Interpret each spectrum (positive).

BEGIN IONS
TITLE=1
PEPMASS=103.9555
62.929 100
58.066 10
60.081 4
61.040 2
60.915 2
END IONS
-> Unknown. Eluted at 9.1 min.

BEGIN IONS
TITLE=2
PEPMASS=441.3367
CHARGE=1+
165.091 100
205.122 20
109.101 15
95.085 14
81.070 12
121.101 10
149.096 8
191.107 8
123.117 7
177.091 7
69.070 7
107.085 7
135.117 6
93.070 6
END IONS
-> Ion formula C29H45O3+; adduct and structure open. Class: Prenol lipids. Eluted at 8.4 min.
Annotated peaks: 205.122 = C13H17O2+; 191.107 = C12H15O2+; 177.091 = C11H13O2+; 165.091 = C10H13O2+; 149.096 = C10H13O+; 123.117 = C9H15+; 109.101 = C8H13+; 107.085 = C8H11+; 95.085 = C7H11+; 93.070 = C7H9+; 81.070 = C6H9+; 69.070 = C5H9+

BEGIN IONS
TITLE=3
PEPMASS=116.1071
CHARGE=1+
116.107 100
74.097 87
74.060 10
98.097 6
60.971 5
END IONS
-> Ion formula C6H14NO+; adduct and structure open. Eluted at 9.4 min.
Annotated peaks: 116.107 = C6H14NO+ (precursor); 98.097 = C6H12N+ (loss of H2O); 74.097 = C4H12N+ (loss of C2H2O); 74.060 = C3H8NO+ (loss of C3H6)

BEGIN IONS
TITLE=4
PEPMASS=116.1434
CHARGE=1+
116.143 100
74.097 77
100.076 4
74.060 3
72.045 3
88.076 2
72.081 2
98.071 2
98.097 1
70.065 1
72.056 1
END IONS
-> Likely formula C7H17N ([M+H]+, ion C7H18N+). Class: Organonitrogen compounds. Eluted at 11.8 min.
Annotated peaks: 116.143 = C7H18N+ (precursor); 74.097 = C4H12N+ (loss of C3H6)

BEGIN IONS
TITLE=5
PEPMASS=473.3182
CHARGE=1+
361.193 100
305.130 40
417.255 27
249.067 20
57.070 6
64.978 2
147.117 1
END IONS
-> Likely formula C29H45O3P ([M+H]+, ion C29H46O3P+). Class: Benzene and substituted derivatives. Eluted at 9.1 min.
Possible structures for C29H45O3P [M+H]+ (probability): CC(C)(C)c1ccc(OP(C)(=O)Oc2ccc(C(C)(C)C)cc2C(C)(C)C)c(C(C)(C)C)c1 (0.25); bis(2,4-ditert-butylphenyl) methyl phosphite, COP(Oc1ccc(C(C)(C)C)cc1C(C)(C)C)Oc1ccc(C(C)(C)C)cc1C(C)(C)C (0.14); Cc1cc(C(C)(C)C)c(OP(O)Oc2ccc(C(C)(C)C)cc2C(C)(C)C)c(C(C)(C)C)c1 (0.11); none of these (0.50)
Annotated peaks: 417.255 = C25H38O3P+ (loss of C4H8); 361.193 = C21H30O3P+ (loss of C8H16); 305.130 = C17H22O3P+ (loss of C12H24); 249.067 = C13H14O3P+; 57.070 = C4H9+

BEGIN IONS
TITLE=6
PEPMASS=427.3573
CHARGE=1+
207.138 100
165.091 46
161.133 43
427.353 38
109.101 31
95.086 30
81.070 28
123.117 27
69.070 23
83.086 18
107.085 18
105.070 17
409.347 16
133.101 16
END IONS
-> Ion formula C29H47O2+; adduct and structure open. Eluted at 8.4 min.
Annotated peaks: 427.353 = C29H47O2+ (precursor); 409.347 = C29H45O+ (loss of H2O); 207.138 = C13H19O2+; 165.091 = C10H13O2+; 161.133 = C12H17+; 123.117 = C9H15+; 109.101 = C8H13+; 107.085 = C8H11+; 105.070 = C8H9+; 95.086 = C7H11+; 83.086 = C6H11+; 81.070 = C6H9+; 69.070 = C5H9+

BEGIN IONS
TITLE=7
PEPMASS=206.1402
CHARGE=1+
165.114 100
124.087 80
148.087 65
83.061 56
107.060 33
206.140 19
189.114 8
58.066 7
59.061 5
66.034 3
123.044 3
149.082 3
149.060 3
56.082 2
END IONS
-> Ion formula C10H16N5+; adduct and structure open. Eluted at 11.8 min.
Annotated peaks: 206.140 = C10H16N5+ (precursor); 189.114 = C10H13N4+ (loss of NH3); 165.114 = C8H13N4+ (loss of C2H3N); 148.087 = C8H10N3+ (loss of C2H6N2); 124.087 = C6H10N3+ (loss of C4H6N2); 107.060 = C6H7N2+ (loss of C4H9N3); 83.061 = C4H7N2+ (loss of C6H9N3); 59.061 = C2H7N2+ (loss of C8H9N3); 58.066 = C3H8N+ (loss of C7H8N4)

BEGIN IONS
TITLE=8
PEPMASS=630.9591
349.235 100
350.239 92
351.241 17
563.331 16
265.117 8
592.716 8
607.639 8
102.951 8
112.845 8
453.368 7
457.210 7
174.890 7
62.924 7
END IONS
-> Unassigned. Eluted at 9.3 min.

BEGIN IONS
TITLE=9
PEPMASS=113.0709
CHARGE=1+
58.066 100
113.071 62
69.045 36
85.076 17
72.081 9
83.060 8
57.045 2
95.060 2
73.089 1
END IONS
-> Ion formula C5H9N2O+; adduct and structure open. Eluted at 11.8 min.
Annotated peaks: 113.071 = C5H9N2O+ (precursor); 85.076 = C4H9N2+ (loss of CO); 83.060 = C4H7N2+ (loss of CH2O); 69.045 = C3H5N2+ (loss of C2H4O); 58.066 = C3H8N+ (loss of C2HNO)

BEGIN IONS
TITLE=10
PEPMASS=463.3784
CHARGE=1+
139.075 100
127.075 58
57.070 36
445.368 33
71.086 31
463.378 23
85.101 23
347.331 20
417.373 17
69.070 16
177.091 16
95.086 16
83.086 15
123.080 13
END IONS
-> Ion formula C29H51O4+; adduct and structure open. Eluted at 9.2 min.
Annotated peaks: 463.378 = C29H51O4+ (precursor); 445.368 = C29H49O3+ (loss of H2O); 417.373 = C28H49O2+ (loss of CH2O2); 347.331 = C24H43O+ (loss of C5H8O3); 177.091 = C11H13O2+; 139.075 = C8H11O2+; 127.075 = C7H11O2+; 123.080 = C8H11O+; 95.086 = C7H11+; 85.101 = C6H13+; 83.086 = C6H11+; 71.086 = C5H11+; 69.070 = C5H9+; 57.070 = C4H9+

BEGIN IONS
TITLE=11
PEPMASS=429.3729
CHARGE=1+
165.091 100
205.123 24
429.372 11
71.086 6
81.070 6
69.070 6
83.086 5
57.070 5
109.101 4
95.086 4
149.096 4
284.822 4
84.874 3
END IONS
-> Ion formula C29H49O2+; adduct and structure open. Class: Prenol lipids. Eluted at 8.8 min.
Possible structures for C29H48O2 [M+H]+ (probability): Cc1c(C)c2c(c(C)c1O)CCC(C)(C=CCC(C)CCCC(C)CCCC(C)C)O2 (0.26); none of these (0.74)
Annotated peaks: 429.372 = C29H49O2+ (precursor); 205.123 = C13H17O2+; 165.091 = C10H13O2+; 109.101 = C8H13+; 95.086 = C7H11+; 83.086 = C6H11+; 81.070 = C6H9+; 71.086 = C5H11+; 69.070 = C5H9+; 57.070 = C4H9+

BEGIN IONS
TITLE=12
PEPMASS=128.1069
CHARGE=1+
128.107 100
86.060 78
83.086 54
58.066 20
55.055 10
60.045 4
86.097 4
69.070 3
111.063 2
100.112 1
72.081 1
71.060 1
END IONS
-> Ion formula C7H14NO+; adduct and structure open. Eluted at 11.8 min.
Annotated peaks: 128.107 = C7H14NO+ (precursor); 86.097 = C5H12N+ (loss of C2H2O); 86.060 = C4H8NO+ (loss of C3H6); 83.086 = C6H11+ (loss of CH3NO); 69.070 = C5H9+ (loss of C2H5NO); 60.045 = C2H6NO+ (loss of C5H8); 58.066 = C3H8N+ (loss of C4H6O); 55.055 = C4H7+ (loss of C3H7NO)

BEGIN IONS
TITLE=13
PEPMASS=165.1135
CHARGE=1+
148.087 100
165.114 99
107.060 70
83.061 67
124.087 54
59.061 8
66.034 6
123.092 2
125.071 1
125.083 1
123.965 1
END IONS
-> Ion formula C8H13N4+; adduct and structure open. Eluted at 11.8 min.
Annotated peaks: 165.114 = C8H13N4+ (precursor); 148.087 = C8H10N3+ (loss of NH3); 124.087 = C6H10N3+ (loss of C2H3N); 107.060 = C6H7N2+ (loss of C2H6N2); 83.061 = C4H7N2+ (loss of C4H6N2); 66.034 = C4H4N+ (loss of C4H9N3); 59.061 = C2H7N2+ (loss of C6H6N2)

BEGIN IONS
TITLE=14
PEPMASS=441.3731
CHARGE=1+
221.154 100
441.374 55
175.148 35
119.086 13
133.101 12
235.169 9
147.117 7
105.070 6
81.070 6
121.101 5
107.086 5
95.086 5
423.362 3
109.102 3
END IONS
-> Ion formula C30H49O2+; adduct and structure open. Class: Prenol lipids. Eluted at 8.8 min.
Annotated peaks: 441.374 = C30H49O2+ (precursor); 235.169 = C15H23O2+; 221.154 = C14H21O2+; 175.148 = C13H19+; 119.086 = C9H11+; 107.086 = C8H11+; 105.070 = C8H9+; 95.086 = C7H11+; 81.070 = C6H9+

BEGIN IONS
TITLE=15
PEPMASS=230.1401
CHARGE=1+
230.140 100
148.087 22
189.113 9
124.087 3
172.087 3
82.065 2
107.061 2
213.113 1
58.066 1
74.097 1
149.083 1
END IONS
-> Ion formula C12H16N5+; adduct and structure open. Class: Diazines. Eluted at 11.8 min.
Annotated peaks: 230.140 = C12H16N5+ (precursor); 213.113 = C12H13N4+ (loss of NH3); 189.113 = C10H13N4+ (loss of C2H3N); 172.087 = C10H10N3+ (loss of C2H6N2); 148.087 = C8H10N3+ (loss of C4H6N2); 124.087 = C6H10N3+ (loss of C6H6N2); 107.061 = C6H7N2+ (loss of C6H9N3); 82.065 = C5H8N+ (loss of C7H8N4); 58.066 = C3H8N+ (loss of C9H8N4)

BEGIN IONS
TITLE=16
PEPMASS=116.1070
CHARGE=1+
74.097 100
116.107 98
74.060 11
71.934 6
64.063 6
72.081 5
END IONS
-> Ion formula C6H14NO+; adduct and structure open. Class: Carboxylic acids and derivatives. Eluted at 10.5 min.
Annotated peaks: 116.107 = C6H14NO+ (precursor); 74.097 = C4H12N+ (loss of C2H2O); 74.060 = C3H8NO+ (loss of C3H6); 72.081 = C4H10N+ (loss of C2H4O)

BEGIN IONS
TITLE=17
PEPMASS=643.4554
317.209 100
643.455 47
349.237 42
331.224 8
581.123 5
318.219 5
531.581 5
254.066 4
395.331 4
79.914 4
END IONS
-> Unknown. Eluted at 8.4 min.

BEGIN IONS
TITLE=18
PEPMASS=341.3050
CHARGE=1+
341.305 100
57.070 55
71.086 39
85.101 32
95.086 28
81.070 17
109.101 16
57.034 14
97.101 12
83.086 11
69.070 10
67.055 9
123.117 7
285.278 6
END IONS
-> Ion formula C21H41O3+; adduct and structure open. Class: Glycerolipids. Eluted at 8.5 min.
Annotated peaks: 341.305 = C21H41O3+ (precursor); 285.278 = C18H37O2+ (loss of C3H4O); 123.117 = C9H15+; 109.101 = C8H13+; 97.101 = C7H13+; 95.086 = C7H11+; 85.101 = C6H13+; 83.086 = C6H11+; 81.070 = C6H9+; 71.086 = C5H11+; 69.070 = C5H9+; 67.055 = C5H7+; 57.070 = C4H9+; 57.034 = C3H5O+

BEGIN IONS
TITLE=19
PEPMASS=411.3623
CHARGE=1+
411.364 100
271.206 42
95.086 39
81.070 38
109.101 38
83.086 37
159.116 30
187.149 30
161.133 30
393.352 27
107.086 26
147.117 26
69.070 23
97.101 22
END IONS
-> Ion formula C29H47O+; adduct and structure open. Class: Steroids and steroid derivatives. Eluted at 8.5 min.
Possible structures for C29H46O [M+H]+ (probability): 22-Dehydroclerosterol, C=C(C)C(C=CC(C)C1CCC2C3CC=C4CC(O)CCC4(C)C3CCC12C)CC (0.13); C=C1CCC(O)CC1=CC=C1CCCC2(C)C1CCC2C(C)C=CC(CC)C(C)C (0.03); none of these (0.84)
Annotated peaks: 411.364 = C29H47O+ (precursor); 393.352 = C29H45+ (loss of H2O); 271.206 = C19H27O+ (loss of C10H20); 187.149 = C14H19+; 161.133 = C12H17+; 159.116 = C12H15+; 109.101 = C8H13+; 107.086 = C8H11+; 97.101 = C7H13+; 95.086 = C7H11+; 83.086 = C6H11+; 81.070 = C6H9+; 69.070 = C5H9+

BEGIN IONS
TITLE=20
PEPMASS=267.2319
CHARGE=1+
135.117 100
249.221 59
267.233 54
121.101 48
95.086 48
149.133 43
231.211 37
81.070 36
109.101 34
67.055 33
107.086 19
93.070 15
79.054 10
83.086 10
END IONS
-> Ion formula C17H31O2+; adduct and structure open. Eluted at 8.3 min.
Annotated peaks: 267.233 = C17H31O2+ (precursor); 249.221 = C17H29O+ (loss of H2O); 231.211 = C17H27+ (loss of 2 H2O); 149.133 = C11H17+ (loss of C6H14O2); 109.101 = C8H13+ (loss of C9H18O2); 107.086 = C8H11+ (loss of C9H20O2); 95.086 = C7H11+ (loss of C10H20O2); 93.070 = C7H9+ (loss of C10H22O2); 83.086 = C6H11+ (loss of C11H20O2); 81.070 = C6H9+ (loss of C11H22O2); 79.054 = C6H7+ (loss of C11H24O2); 67.055 = C5H7+

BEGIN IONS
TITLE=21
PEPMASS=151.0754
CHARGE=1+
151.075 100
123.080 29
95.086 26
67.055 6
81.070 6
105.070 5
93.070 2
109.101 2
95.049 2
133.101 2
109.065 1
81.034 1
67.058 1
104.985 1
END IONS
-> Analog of 4-Methylcatechol (Cc1ccc(O)c(O)c1); mass difference +26.0157, +C2H2. Likely C9H10O2, observed as [M+H]+. Probably C2H2 more (two carbons and a double bond); the site is not known. The scaffold is a hypothesis. Eluted at 8.6 min.
Annotated peaks: 151.075 = C9H11O2+ (precursor); 123.080 = C8H11O+ (loss of CO); 109.065 = C7H9O+ (loss of C2H2O); 105.070 = C8H9+ (loss of CH2O2); 95.086 = C7H11+ (loss of C2O2); 95.049 = C6H7O+ (loss of C3H4O); 93.070 = C7H9+ (loss of C2H2O2); 81.070 = C6H9+ (loss of C3H2O2); 81.034 = C5H5O+ (loss of C4H6O); 67.055 = C5H7+ (loss of C4H4O2)

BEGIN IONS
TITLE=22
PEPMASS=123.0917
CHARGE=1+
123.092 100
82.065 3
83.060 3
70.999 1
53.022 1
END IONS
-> Ion formula C7H11N2+; adduct and structure open. Eluted at 11.7 min.
Annotated peaks: 123.092 = C7H11N2+ (precursor); 83.060 = C4H7N2+ (loss of C3H4); 82.065 = C5H8N+ (loss of C2H3N)

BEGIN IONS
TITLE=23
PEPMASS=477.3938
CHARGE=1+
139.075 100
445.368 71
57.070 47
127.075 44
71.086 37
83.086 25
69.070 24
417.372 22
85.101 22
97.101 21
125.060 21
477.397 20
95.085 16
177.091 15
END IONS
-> Ion formula C30H53O4+; adduct and structure open. Eluted at 9.0 min.
Annotated peaks: 477.397 = C30H53O4+ (precursor); 445.368 = C29H49O3+ (loss of CH4O); 417.372 = C28H49O2+ (loss of C2H4O2); 177.091 = C11H13O2+; 139.075 = C8H11O2+; 127.075 = C7H11O2+; 125.060 = C7H9O2+; 97.101 = C7H13+; 95.085 = C7H11+; 85.101 = C6H13+; 83.086 = C6H11+; 71.086 = C5H11+; 69.070 = C5H9+; 57.070 = C4H9+

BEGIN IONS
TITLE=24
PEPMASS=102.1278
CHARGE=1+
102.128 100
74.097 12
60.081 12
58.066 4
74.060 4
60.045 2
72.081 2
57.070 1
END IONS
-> Tentative composition C6H16N+. Eluted at 11.7 min.
Annotated peaks: 102.128 = C6H16N+ (precursor); 74.097 = C4H12N+ (loss of C2H4); 72.081 = C4H10N+ (loss of C2H6); 60.081 = C3H10N+ (loss of C3H6); 58.066 = C3H8N+ (loss of C3H8); 57.070 = C4H9+ (loss of C2H7N)

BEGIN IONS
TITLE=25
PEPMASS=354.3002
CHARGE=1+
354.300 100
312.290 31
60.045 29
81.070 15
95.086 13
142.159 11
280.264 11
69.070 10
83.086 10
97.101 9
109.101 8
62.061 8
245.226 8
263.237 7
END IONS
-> Ion formula C21H40NO3+; adduct and structure open. Class: Fatty Acyls. Eluted at 8.3 min.
Annotated peaks: 354.300 = C21H40NO3+ (precursor); 312.290 = C19H38NO2+ (loss of C2H2O); 280.264 = C18H34NO+ (loss of C3H6O2); 263.237 = C18H31O+ (loss of C3H9NO2); 245.226 = C18H29+ (loss of C3H11NO3); 142.159 = C9H20N+; 109.101 = C8H13+; 97.101 = C7H13+; 95.086 = C7H11+; 83.086 = C6H11+; 81.070 = C6H9+; 69.070 = C5H9+; 62.061 = C2H8NO+; 60.045 = C2H6NO+

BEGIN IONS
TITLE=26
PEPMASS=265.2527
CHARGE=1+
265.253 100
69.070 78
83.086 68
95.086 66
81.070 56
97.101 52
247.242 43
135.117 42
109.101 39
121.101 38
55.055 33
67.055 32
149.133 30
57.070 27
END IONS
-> FA 18:1, C18H34O2, [M+H-H2O]+ (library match). Class: fatty acid. Eluted at 8.4 min.
Annotated peaks: 265.253 = C18H33O+ (precursor); 247.242 = C18H31+ (loss of H2O); 149.133 = C11H17+ (loss of C7H16O); 109.101 = C8H13+ (loss of C10H20O); 97.101 = C7H13+ (loss of C11H20O); 95.086 = C7H11+ (loss of C11H22O); 83.086 = C6H11+ (loss of C12H22O); 81.070 = C6H9+ (loss of C12H24O); 69.070 = C5H9+ (loss of C13H24O); 67.055 = C5H7+ (loss of C13H26O); 57.070 = C4H9+; 55.055 = C4H7+

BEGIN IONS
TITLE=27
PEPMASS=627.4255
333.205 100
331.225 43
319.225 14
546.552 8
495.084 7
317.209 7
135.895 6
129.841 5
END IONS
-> No confident match or formula. Eluted at 8.9 min.

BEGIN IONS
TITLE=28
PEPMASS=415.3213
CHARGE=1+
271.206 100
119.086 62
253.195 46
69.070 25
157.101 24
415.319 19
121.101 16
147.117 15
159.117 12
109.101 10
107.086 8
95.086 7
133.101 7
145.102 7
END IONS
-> C27H42O3, [M+H]+: diosgenin or an isomer (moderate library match). CC1CCC2(OC1)OC1CC3C4CC=C5CC(O)CCC5(C)C4CCC3(C)C1C2C. Belongs to Prenol lipids. Eluted at 8.4 min.
Annotated peaks: 415.319 = C27H43O3+ (precursor); 271.206 = C19H27O+ (loss of C8H16O2); 253.195 = C19H25+ (loss of C8H18O3); 159.117 = C12H15+; 157.101 = C12H13+; 145.102 = C11H13+; 109.101 = C8H13+; 107.086 = C8H11+; 95.086 = C7H11+; 69.070 = C5H9+

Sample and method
Source given for the study: environmental samples
MS platform: Q Exactive
This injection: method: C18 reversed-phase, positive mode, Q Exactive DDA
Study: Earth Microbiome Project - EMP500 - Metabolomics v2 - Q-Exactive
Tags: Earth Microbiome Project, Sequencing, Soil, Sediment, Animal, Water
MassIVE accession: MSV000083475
